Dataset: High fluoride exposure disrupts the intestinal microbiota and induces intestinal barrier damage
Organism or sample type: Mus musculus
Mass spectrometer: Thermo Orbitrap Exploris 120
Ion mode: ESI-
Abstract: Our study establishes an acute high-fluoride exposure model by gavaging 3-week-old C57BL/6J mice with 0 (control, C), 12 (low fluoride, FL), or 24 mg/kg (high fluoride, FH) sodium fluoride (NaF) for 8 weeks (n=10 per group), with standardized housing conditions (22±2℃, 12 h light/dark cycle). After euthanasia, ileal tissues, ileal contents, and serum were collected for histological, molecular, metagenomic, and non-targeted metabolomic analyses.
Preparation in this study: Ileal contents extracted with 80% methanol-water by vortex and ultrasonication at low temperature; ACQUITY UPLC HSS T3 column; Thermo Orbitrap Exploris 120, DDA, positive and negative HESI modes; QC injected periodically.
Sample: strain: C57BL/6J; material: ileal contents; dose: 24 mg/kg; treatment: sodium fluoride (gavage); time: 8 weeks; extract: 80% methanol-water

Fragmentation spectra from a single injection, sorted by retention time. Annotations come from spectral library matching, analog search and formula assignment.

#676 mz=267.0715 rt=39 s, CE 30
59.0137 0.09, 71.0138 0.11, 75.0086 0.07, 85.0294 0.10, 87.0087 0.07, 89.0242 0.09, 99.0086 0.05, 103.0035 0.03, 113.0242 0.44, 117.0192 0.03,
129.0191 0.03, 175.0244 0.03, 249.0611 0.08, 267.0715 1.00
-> Likely formula C9H16O9 ([M-H]-, ion C9H15O9-). Estimated probability 0.99.
Peak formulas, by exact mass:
- 59.0137 = C2H3O2-
- 71.0138 = C3H3O2-
- 75.0086 = C2H3O3-
- 85.0294 = C4H5O2-
- 87.0087 = C3H3O3-
- 89.0242 = C3H5O3-
- 99.0086 = C4H3O3-
- 103.0035 = C3H3O4-
- 113.0242 = C5H5O3-
- 117.0192 = C4H5O4-
- 129.0191 = C5H5O4-
- 175.0244 = C6H7O6- (C3H8O3 lost)
- 249.0611 = C9H13O8- (H2O lost)
- 267.0715 = C9H15O9- precursor
Chance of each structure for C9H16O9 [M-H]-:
- O=C(O)C1OC(OCC(O)CO)C(O)C(O)C1O (in silico) (6%)
- O=C(O)C1OC(C(O)C(O)CO)C(O)C(O)C1O (5%)
- O=C(O)C1OC(OC(CO)CO)C(O)C(O)C1O (in silico) (4%)
- other (85%)

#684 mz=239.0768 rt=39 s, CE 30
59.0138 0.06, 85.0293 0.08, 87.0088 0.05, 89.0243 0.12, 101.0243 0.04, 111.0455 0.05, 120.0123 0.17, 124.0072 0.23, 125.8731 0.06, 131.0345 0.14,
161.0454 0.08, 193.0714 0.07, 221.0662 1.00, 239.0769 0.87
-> Ion formula C8H15O8-; adduct and structure open. Estimated probability 0.99.
Peak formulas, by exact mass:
- 59.0138 = C2H3O2-
- 85.0293 = C4H5O2-
- 87.0088 = C3H3O3-
- 89.0243 = C3H5O3-
- 101.0243 = C4H5O3-
- 111.0455 = C6H7O2-
- 131.0345 = C5H7O4-
- 161.0454 = C6H9O5- (C2H6O3 lost)
- 193.0714 = C7H13O6- (CH2O2 lost)
- 221.0662 = C8H13O7- (H2O lost)
- 239.0769 = C8H15O8- precursor

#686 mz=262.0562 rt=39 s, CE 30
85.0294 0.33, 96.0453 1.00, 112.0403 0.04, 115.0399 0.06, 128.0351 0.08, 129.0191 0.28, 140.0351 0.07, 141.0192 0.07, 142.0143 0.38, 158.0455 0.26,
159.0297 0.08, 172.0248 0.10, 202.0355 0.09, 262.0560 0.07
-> Ion formula C9H12NO8-; adduct and structure open. Estimated probability 0.99.
Peak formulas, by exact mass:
- 85.0294 = C4H5O2-
- 96.0453 = C5H6NO-
- 112.0403 = C5H6NO2-
- 115.0399 = C5H7O3-
- 128.0351 = C5H6NO3-
- 129.0191 = C5H5O4-
- 140.0351 = C6H6NO3-
- 141.0192 = C6H5O4-
- 142.0143 = C5H4NO4-
- 158.0455 = C6H8NO4-
- 159.0297 = C6H7O5-
- 172.0248 = C6H6NO5- (C3H6O3 lost)
- 202.0355 = C7H8NO6- (C2H4O2 lost)
- 262.0560 = C9H12NO8- precursor

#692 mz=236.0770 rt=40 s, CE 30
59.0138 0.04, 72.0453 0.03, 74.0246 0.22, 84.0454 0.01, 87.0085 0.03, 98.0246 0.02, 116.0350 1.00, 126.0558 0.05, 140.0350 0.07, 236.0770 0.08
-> Likely formula C8H15NO7 ([M-H]-, ion C8H14NO7-). Likely class: Carboxylic acids and derivatives. Estimated probability 0.99.
Peak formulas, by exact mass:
- 59.0138 = C2H3O2-
- 74.0246 = C2H4NO2-
- 116.0350 = C4H6NO3-
- 126.0558 = C6H8NO2-
- 140.0350 = C6H6NO3- (C2H8O4 lost)
- 236.0770 = C8H14NO7- precursor
Chance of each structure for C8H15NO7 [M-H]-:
- N-acetyl-glucosaminic acid, CC(=O)NC(C(=O)O)C(O)C(O)C(O)CO (37%)
- NC(C(=O)O)C1OC(CO)C(O)C(O)C1O (7%)
- O=C(O)CNC1OC(CO)C(O)C(O)C1O (7%)
- other (49%)

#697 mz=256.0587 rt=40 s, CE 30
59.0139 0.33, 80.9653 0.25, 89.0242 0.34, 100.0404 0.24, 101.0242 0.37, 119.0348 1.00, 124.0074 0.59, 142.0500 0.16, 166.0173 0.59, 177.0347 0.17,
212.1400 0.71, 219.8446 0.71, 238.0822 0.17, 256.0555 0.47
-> Ion formula C8H15ClNO6-; adduct and structure open. Likely class: Organooxygen compounds. Estimated probability 0.98.
Peak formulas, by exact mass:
- 59.0139 = C2H3O2-
- 89.0242 = C3H5O3-
- 100.0404 = C4H6NO2-
- 101.0242 = C4H5O3-
- 119.0348 = C4H7O4-
- 124.0074 = C7H5Cl-•
- 142.0500 = C6H8NO3-

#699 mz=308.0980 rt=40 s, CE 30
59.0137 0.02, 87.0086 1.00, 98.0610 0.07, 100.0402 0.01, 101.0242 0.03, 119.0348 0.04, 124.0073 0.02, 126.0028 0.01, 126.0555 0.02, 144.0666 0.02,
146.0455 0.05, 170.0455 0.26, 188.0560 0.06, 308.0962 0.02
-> Level 2: N-acetylneuraminate | C11H19NO9 | [M-H]- | CC(=O)NC1C(O)CC(O)(C(=O)O)OC1C(O)C(O)CO The spectrum does not separate it from Aceneuramic acid (CC(=O)NC(C(O)CC(=O)C(=O)O)C(O)C(O)C(O)CO).
Peak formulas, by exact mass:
- 59.0137 = C2H3O2-
- 87.0086 = C3H3O3-
- 98.0610 = C5H8NO-
- 100.0402 = C4H6NO2-
- 101.0242 = C4H5O3-
- 119.0348 = C4H7O4-
- 126.0555 = C6H8NO2-
- 170.0455 = C7H8NO4-
- 308.0962 = C11H18NO9- precursor

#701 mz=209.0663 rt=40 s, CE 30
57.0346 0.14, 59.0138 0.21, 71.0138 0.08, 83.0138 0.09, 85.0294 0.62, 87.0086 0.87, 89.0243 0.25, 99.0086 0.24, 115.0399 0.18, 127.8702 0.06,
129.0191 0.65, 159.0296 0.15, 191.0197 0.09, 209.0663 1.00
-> Likely formula C7H14O7 ([M-H]-, ion C7H13O7-). Estimated probability 0.99.
Peak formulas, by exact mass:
- 57.0346 = C3H5O-
- 59.0138 = C2H3O2-
- 71.0138 = C3H3O2-
- 83.0138 = C4H3O2-
- 85.0294 = C4H5O2-
- 87.0086 = C3H3O3-
- 89.0243 = C3H5O3-
- 99.0086 = C4H3O3-
- 115.0399 = C5H7O3- (C2H6O4 lost)
- 129.0191 = C5H5O4- (C2H8O3 lost)
- 159.0296 = C6H7O5- (CH6O2 lost)
- 209.0663 = C7H13O7- precursor

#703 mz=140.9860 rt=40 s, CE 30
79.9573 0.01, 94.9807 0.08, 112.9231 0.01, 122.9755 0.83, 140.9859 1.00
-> Ion formula C2H5O5S-; adduct and structure open. Likely class: Organic sulfonic acids and derivatives. Estimated probability 1.00.
Peak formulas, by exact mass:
- 94.9807 = CH3O3S- (CH2O2 lost)
- 122.9755 = C2H3O4S- (H2O lost)
- 140.9859 = C2H5O5S- precursor

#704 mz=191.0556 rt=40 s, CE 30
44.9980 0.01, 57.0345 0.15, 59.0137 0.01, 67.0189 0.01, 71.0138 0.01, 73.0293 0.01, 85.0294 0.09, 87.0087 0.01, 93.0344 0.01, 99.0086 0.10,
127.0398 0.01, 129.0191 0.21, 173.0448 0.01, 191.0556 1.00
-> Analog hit: Glucono-1,5-lactone | O=C1OC(CO)C(O)C(O)C1O | [M-H]- | delta +14.0157 | +CH2. So [M-H]- of C7H12O6. The link is tentative.
Peak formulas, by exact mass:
- 57.0345 = C3H5O-
- 59.0137 = C2H3O2-
- 67.0189 = C4H3O-
- 71.0138 = C3H3O2-
- 73.0293 = C3H5O2-
- 85.0294 = C4H5O2-
- 87.0087 = C3H3O3-
- 99.0086 = C4H3O3- (C3H8O3 lost)
- 129.0191 = C5H5O4- (C2H6O2 lost)
- 173.0448 = C7H9O5- (H2O lost)
- 191.0556 = C7H11O6- precursor

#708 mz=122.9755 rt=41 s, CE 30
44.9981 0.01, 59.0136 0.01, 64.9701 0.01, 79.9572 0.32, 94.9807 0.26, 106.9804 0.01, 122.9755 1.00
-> Likely formula C2H4O4S ([M-H]-, ion C2H3O4S-). Likely class: Organic sulfonic acids and derivatives. Estimated probability 0.99.
Peak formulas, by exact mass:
- 64.9701 = HO2S- (C2H2O2 lost)
- 94.9807 = CH3O3S- (CO lost)
- 122.9755 = C2H3O4S- precursor
Chance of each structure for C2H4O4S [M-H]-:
- Sulfoacetaldehyde, O=CCS(=O)(=O)O (48%)
- oxirane-2-sulfonic acid, O=S(=O)(O)C1CO1 (4%)
- other (48%)

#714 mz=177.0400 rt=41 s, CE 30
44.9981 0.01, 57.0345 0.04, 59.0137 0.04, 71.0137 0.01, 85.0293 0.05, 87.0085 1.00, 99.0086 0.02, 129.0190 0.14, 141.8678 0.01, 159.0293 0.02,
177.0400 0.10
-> Neutral formula C6H10O6 ([M-H]-); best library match 2-keto-3-deoxy-d-gluconic acid, SMILES O=C(O)C(=O)CC(O)C(O)CO. (Organic acids and derivatives > Keto acids and derivatives).
Peak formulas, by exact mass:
- 57.0345 = C3H5O-
- 59.0137 = C2H3O2- acetate or sugar cross-ring ion
- 71.0137 = C3H3O2-
- 85.0293 = C4H5O2- (C2H4O4 lost)
- 87.0085 = C3H3O3- (C3H6O3 lost)
- 129.0190 = C5H5O4- (CH4O2 lost)
- 177.0400 = C6H9O6- precursor

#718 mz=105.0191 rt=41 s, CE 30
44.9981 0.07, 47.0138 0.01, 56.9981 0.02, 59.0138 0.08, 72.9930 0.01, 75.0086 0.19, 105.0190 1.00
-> Ion formula C3H5O4-; adduct and structure open. Likely class: Organooxygen compounds. Estimated probability 1.00.
Peak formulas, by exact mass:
- 44.9981 = CHO2- (C2H4O2 lost)
- 56.9981 = C2HO2- (CH4O2 lost)
- 59.0138 = C2H3O2- (CH2O2 lost)
- 72.9930 = C2HO3- (CH4O lost)
- 75.0086 = C2H3O3- (CH2O lost)
- 105.0190 = C3H5O4- precursor

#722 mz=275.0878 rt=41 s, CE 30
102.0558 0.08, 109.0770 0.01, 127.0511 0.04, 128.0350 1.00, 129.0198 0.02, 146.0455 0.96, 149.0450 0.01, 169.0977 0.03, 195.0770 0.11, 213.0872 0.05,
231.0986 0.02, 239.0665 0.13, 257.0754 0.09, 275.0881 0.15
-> Ion formula C10H15N2O7-; adduct and structure open. Likely class: Carboxylic acids and derivatives. Estimated probability 1.00.
Peak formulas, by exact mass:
- 102.0558 = C4H8NO2-
- 127.0511 = C5H7N2O2-
- 128.0350 = C5H6NO3-
- 146.0455 = C5H8NO4-
- 195.0770 = C9H11N2O3- (CH4O4 lost)
- 213.0872 = C9H13N2O4- (CH2O3 lost)
- 239.0665 = C10H11N2O5- (2 H2O lost)
- 275.0881 = C10H15N2O7- precursor

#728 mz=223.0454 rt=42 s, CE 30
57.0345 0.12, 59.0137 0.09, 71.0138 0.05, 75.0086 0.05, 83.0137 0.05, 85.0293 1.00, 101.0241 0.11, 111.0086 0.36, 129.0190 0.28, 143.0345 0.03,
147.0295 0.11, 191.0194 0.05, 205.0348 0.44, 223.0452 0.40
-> Ion formula C7H11O8-; adduct and structure open. Likely class: Organooxygen compounds. Estimated probability 1.00.
Peak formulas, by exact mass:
- 57.0345 = C3H5O-
- 59.0137 = C2H3O2-
- 71.0138 = C3H3O2-
- 75.0086 = C2H3O3-
- 83.0137 = C4H3O2-
- 85.0293 = C4H5O2-
- 101.0241 = C4H5O3-
- 111.0086 = C5H3O3-
- 129.0190 = C5H5O4- (C2H6O4 lost)
- 147.0295 = C5H7O5- (C2H4O3 lost)
- 191.0194 = C6H7O7- (CH4O lost)
- 205.0348 = C7H9O7- (H2O lost)
- 223.0452 = C7H11O8- precursor

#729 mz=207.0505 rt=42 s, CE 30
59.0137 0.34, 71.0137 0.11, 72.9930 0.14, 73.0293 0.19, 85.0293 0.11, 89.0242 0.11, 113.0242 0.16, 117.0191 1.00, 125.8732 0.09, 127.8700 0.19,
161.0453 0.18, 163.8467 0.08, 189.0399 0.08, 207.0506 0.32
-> Ion formula C7H11O7-; adduct and structure open. Estimated probability 1.00.
Peak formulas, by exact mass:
- 59.0137 = C2H3O2-
- 71.0137 = C3H3O2-
- 72.9930 = C2HO3-
- 73.0293 = C3H5O2-
- 85.0293 = C4H5O2-
- 89.0242 = C3H5O3-
- 113.0242 = C5H5O3- (C2H6O4 lost)
- 117.0191 = C4H5O4- (C3H6O3 lost)
- 161.0453 = C6H9O5- (CH2O2 lost)
- 189.0399 = C7H9O6- (H2O lost)
- 207.0506 = C7H11O7- precursor

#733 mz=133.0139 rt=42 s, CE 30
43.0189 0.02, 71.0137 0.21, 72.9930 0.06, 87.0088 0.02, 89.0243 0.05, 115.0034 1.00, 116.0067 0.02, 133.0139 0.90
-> Ion formula C4H5O5-; adduct and structure open. Likely class: Hydroxy acids and derivatives. May be an in-source fragment. Estimated probability 1.00.
Peak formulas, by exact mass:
- 71.0137 = C3H3O2- (CH2O3 lost)
- 72.9930 = C2HO3- (C2H4O2 lost)
- 89.0243 = C3H5O3- (CO2 lost)
- 115.0034 = C4H3O4- (H2O lost)
- 133.0139 = C4H5O5- precursor

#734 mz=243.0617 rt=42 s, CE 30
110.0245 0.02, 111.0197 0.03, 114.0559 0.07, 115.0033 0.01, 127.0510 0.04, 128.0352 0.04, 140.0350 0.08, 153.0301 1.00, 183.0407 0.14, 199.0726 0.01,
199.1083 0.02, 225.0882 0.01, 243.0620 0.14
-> Putatively Pseudouridine (C9H12N2O6, [M-H]-): O=c1[nH]cc(C2OC(CO)C(O)C2O)c(=O)[nH]1.
Peak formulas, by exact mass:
- 110.0245 = C5H4NO2-
- 111.0197 = C4H3N2O2-
- 140.0350 = C6H6NO3-
- 153.0301 = C6H5N2O3- (C3H6O3 lost)
- 183.0407 = C7H7N2O4- (C2H4O2 lost)
- 243.0620 = C9H11N2O6- precursor

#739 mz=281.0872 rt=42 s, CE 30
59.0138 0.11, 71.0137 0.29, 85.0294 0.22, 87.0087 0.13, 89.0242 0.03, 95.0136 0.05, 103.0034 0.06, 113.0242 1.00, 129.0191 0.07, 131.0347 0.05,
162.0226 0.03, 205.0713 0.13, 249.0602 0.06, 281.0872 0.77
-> Likely formula C10H18O9 ([M-H]-, ion C10H17O9-). Estimated probability 0.98.
Peak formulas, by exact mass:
- 59.0138 = C2H3O2-
- 71.0137 = C3H3O2-
- 85.0294 = C4H5O2-
- 87.0087 = C3H3O3-
- 95.0136 = C5H3O2-
- 103.0034 = C3H3O4-
- 113.0242 = C5H5O3-
- 129.0191 = C5H5O4-
- 131.0347 = C5H7O4-
- 205.0713 = C8H13O6- (C2H4O3 lost)
- 249.0602 = C9H13O8- (CH4O lost)
- 281.0872 = C10H17O9- precursor

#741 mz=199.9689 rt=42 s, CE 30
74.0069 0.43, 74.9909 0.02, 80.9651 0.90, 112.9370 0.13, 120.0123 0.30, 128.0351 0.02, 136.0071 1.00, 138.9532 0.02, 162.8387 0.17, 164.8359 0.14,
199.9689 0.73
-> Level 2: Cysteine-S-sulfate | C3H7NO5S2 | [M-H]- | NC(CSS(=O)(=O)O)C(=O)O.
Peak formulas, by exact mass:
- 74.0069 = C2H4NS-
- 80.9651 = HO3S-
- 112.9370 = HO3S2- (C3H5NO2 lost)
- 120.0123 = C3H6NO2S- (SO3 lost)
- 136.0071 = C3H6NO3S- (O2S lost)
- 199.9689 = C3H6NO5S2- precursor

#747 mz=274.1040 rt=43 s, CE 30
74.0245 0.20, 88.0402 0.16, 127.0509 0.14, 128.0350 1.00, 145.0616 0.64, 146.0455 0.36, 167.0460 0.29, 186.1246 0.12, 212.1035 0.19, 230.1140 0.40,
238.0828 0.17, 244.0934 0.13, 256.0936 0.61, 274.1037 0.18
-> Ion formula C10H16N3O6-; adduct and structure open. Estimated probability 1.00.
Peak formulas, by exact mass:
- 74.0245 = C2H4NO2-
- 88.0402 = C3H6NO2-
- 127.0509 = C5H7N2O2-
- 128.0350 = C5H6NO3-
- 145.0616 = C5H9N2O3-
- 146.0455 = C5H8NO4-
- 167.0460 = C7H7N2O3-
- 186.1246 = C8H16N3O2- (C2O4 lost)
- 212.1035 = C9H14N3O3- (CH2O3 lost)
- 230.1140 = C9H16N3O4- (CO2 lost)
- 238.0828 = C10H12N3O4- (2 H2O lost)
- 244.0934 = C9H14N3O5- (CH2O lost)
- 256.0936 = C10H14N3O5- (H2O lost)
- 274.1037 = C10H16N3O6- precursor

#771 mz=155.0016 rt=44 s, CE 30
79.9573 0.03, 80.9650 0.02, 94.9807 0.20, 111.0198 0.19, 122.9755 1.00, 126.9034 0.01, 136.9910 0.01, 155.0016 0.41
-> Ion formula C3H7O5S-; adduct and structure open. Estimated probability 1.00.
Peak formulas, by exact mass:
- 94.9807 = CH3O3S- (C2H4O2 lost)
- 122.9755 = C2H3O4S- (CH4O lost)
- 155.0016 = C3H7O5S- precursor

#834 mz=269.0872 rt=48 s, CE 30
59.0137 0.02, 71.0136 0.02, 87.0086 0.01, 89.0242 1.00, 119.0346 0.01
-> Ion formula C9H17O9-; adduct and structure open. Estimated probability 0.99.
Peak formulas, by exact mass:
- 89.0242 = C3H5O3-

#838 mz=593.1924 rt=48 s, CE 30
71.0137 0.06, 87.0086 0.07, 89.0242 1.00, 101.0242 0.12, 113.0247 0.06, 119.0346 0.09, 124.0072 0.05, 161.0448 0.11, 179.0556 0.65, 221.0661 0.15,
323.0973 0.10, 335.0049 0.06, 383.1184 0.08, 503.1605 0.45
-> Ion formula C21H37O19-; adduct and structure open. Estimated probability 0.99.
Peak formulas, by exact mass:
- 71.0137 = C3H3O2-
- 87.0086 = C3H3O3-
- 89.0242 = C3H5O3-
- 101.0242 = C4H5O3-
- 113.0247 = C5H5O3-
- 119.0346 = C4H7O4-
- 161.0448 = C6H9O5-
- 179.0556 = C6H11O6-
- 221.0661 = C8H13O7-
- 323.0973 = C12H19O10-
- 383.1184 = C14H23O12-
- 503.1605 = C18H31O16- (C3H6O3 lost)

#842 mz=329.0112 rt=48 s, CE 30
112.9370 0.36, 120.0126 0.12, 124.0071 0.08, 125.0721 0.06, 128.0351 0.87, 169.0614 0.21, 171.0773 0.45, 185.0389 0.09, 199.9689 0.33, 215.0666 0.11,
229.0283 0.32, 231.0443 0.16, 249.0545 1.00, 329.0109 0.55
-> Likely formula C8H14N2O8S2 ([M-H]-, ion C8H13N2O8S2-). Likely class: Carboxylic acids and derivatives. Estimated probability 1.00.
Peak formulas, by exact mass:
- 112.9370 = HO3S2-
- 120.0126 = C3H6NO2S-
- 124.0071 = C2H6NO3S-
- 125.0721 = C6H9N2O-
- 128.0351 = C5H6NO3-
- 169.0614 = C7H9N2O3-
- 171.0773 = C7H11N2O3-
- 185.0389 = C7H9N2O2S-
- 199.9689 = C3H6NO5S2-
- 215.0666 = C8H11N2O5-
- 229.0283 = C8H9N2O4S- (H4O4S lost)
- 231.0443 = C8H11N2O4S- (H2O4S lost)
- 249.0545 = C8H13N2O5S- (SO3 lost)
- 329.0109 = C8H13N2O8S2- precursor
Chance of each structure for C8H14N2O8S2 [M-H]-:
- NC(CCC(=O)NC(CSS(=O)(=O)O)C(=O)O)C(=O)O (in silico) (22%)
- NC(CSS(=O)(=O)O)C(=O)NC(CCC(=O)O)C(=O)O (3%)
- other (75%)

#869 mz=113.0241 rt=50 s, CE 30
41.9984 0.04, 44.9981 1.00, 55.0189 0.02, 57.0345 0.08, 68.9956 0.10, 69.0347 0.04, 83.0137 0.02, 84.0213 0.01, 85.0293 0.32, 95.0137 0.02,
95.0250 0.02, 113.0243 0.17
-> Ion formula C5H5O3-; adduct and structure open. Estimated probability 0.97.
Peak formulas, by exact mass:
- 44.9981 = CHO2- (C4H4O lost)
- 57.0345 = C3H5O- (C2O2 lost)
- 69.0347 = C4H5O- (CO2 lost)
- 85.0293 = C4H5O2- (CO lost)
- 113.0243 = C5H5O3- precursor
Chance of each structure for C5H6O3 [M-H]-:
- 2-oxopent-4-enoate, C=CCC(=O)C(=O)O (5%)
- 5-hydroxy-2-oxopent-3-enal, O=CC(=O)C=CCO (5%)
- other (90%)

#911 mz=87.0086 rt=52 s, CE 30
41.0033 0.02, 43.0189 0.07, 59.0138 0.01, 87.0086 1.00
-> Ion formula C3H3O3-; adduct and structure open. May be an in-source fragment. Estimated probability 1.00.
Peak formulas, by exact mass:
- 41.0033 = C2HO- (CH2O2 lost)
- 43.0189 = C2H3O- (CO2 lost)
- 59.0138 = C2H3O2- (CO lost)
- 87.0086 = C3H3O3- precursor

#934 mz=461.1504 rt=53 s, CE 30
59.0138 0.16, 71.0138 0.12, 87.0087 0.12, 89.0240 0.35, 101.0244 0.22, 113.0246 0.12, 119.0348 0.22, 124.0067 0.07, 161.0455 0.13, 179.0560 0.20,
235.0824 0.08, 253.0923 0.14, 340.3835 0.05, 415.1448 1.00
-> Ion formula C16H29O15-; adduct and structure open. Likely class: Glycerolipids. Estimated probability 0.99.
Peak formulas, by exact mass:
- 59.0138 = C2H3O2-
- 71.0138 = C3H3O2-
- 87.0087 = C3H3O3-
- 89.0240 = C3H5O3-
- 101.0244 = C4H5O3-
- 113.0246 = C5H5O3-
- 119.0348 = C4H7O4-
- 161.0455 = C6H9O5-
- 179.0560 = C6H11O6-
- 235.0824 = C9H15O7-
- 253.0923 = C9H17O8-
- 415.1448 = C15H27O13- (CH2O2 lost)

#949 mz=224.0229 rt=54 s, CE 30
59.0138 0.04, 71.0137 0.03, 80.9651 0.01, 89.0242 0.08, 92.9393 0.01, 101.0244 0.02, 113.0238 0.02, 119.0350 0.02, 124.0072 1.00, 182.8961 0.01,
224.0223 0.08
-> Ion formula C6H10NO6S-; adduct and structure open. Estimated probability 1.00.
Peak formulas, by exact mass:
- 59.0138 = C2H3O2-
- 89.0242 = C3H5O3-
- 124.0072 = C2H6NO3S-
- 224.0223 = C6H10NO6S- precursor

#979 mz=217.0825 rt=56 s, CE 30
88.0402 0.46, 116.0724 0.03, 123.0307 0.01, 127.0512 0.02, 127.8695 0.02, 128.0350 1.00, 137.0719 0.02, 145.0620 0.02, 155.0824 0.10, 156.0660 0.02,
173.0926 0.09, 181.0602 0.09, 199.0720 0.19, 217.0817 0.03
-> Level 2: Gamma-Glutamylalanine | C8H14N2O5 | [M-H]- | CC(NC(=O)CCC(N)C(=O)O)C(=O)O.
Peak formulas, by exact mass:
- 88.0402 = C3H6NO2-
- 128.0350 = C5H6NO3- (C3H7NO2 lost)
- 155.0824 = C7H11N2O2- (CH2O3 lost)
- 199.0720 = C8H11N2O4- (H2O lost)
- 217.0817 = C8H13N2O5- precursor

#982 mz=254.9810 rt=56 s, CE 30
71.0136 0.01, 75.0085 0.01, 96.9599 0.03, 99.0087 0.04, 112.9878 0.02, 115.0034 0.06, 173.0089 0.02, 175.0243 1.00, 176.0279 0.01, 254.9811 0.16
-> Likely formula C6H8O9S ([M-H]-, ion C6H7O9S-). Estimated probability 0.99.
Peak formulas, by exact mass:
- 115.0034 = C4H3O4-
- 175.0243 = C6H7O6- (SO3 lost)
- 254.9811 = C6H7O9S- precursor
Chance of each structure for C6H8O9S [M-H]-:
- ascorbic acid 2-sulfate, O=C1OC(C(O)CO)C(O)=C1OS(=O)(=O)O (26%)
- Ascorbic acid 3-sulfate, O=C1OC(C(O)CO)C(OS(=O)(=O)O)=C1O (8%)
- other (66%)

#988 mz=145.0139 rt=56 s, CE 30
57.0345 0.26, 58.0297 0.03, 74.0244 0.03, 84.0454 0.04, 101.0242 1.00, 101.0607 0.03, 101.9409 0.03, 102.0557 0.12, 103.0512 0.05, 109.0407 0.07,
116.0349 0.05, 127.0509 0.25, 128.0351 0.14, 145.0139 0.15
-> Ion formula C5H5O5-; adduct and structure open. Estimated probability 1.00.
Peak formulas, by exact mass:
- 57.0345 = C3H5O- (C2O4 lost)
- 101.0242 = C4H5O3- (CO2 lost)
- 145.0139 = C5H5O5- precursor

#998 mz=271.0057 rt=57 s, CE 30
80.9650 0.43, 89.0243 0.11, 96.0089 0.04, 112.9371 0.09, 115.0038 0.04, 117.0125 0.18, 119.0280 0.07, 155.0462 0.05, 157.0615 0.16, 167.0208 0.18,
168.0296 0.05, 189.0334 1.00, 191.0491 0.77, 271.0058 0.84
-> Ion formula C6H11N2O6S2-; adduct and structure open. Estimated probability 0.97.
Peak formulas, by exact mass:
- 80.9650 = HO3S-
- 89.0243 = C3H5O3-
- 112.9371 = HO3S2-
- 117.0125 = C3H5N2OS-
- 119.0280 = C3H7N2OS-
- 155.0462 = C6H7N2O3-
- 157.0615 = C6H9N2O3-
- 167.0208 = C5H11O2S2-
- 189.0334 = C6H9N2O3S- (H2O3S lost)
- 191.0491 = C6H11N2O3S- (SO3 lost)
- 271.0058 = C6H11N2O6S2- precursor

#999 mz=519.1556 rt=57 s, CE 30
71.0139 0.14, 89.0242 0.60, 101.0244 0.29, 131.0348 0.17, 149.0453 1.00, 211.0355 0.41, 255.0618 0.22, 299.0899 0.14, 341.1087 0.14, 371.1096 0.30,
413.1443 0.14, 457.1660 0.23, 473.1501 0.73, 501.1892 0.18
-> Ion formula C18H31O17-; adduct and structure open. Likely class: Organooxygen compounds. Estimated probability 1.00.
Peak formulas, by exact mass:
- 71.0139 = C3H3O2-
- 89.0242 = C3H5O3-
- 101.0244 = C4H5O3-
- 131.0348 = C5H7O4-
- 149.0453 = C5H9O5-
- 341.1087 = C12H21O11-
- 473.1501 = C17H29O15- (CH2O2 lost)
